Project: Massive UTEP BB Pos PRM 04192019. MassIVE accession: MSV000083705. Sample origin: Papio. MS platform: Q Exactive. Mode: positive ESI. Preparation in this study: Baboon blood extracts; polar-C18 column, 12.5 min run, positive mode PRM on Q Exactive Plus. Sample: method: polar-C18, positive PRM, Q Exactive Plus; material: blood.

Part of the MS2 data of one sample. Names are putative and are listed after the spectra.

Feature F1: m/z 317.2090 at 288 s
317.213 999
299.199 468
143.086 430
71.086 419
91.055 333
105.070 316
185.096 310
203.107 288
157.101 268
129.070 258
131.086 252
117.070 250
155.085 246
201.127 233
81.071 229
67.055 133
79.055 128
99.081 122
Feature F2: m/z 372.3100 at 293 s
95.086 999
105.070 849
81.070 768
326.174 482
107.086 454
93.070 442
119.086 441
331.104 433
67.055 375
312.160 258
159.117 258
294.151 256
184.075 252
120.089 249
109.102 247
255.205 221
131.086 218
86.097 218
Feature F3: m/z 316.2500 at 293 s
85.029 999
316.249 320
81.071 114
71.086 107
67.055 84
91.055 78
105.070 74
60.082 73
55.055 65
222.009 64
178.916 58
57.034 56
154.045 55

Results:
F1 (317.2090): Fragment formulas: 299.199 C20H27O2+, 143.086 C11H11+, 71.086 C5H11+. The ion is C20H29O3+. (p = 0.94)
F2 (372.3100): The ion is C21H42NO4+.
F3 (316.2500): Level 3: C17H33NO4 | [M+H]+ | CAR 10:0 or isomer. The spectrum gives chain length, not branching or attachment site. Belongs to acylcarnitine.
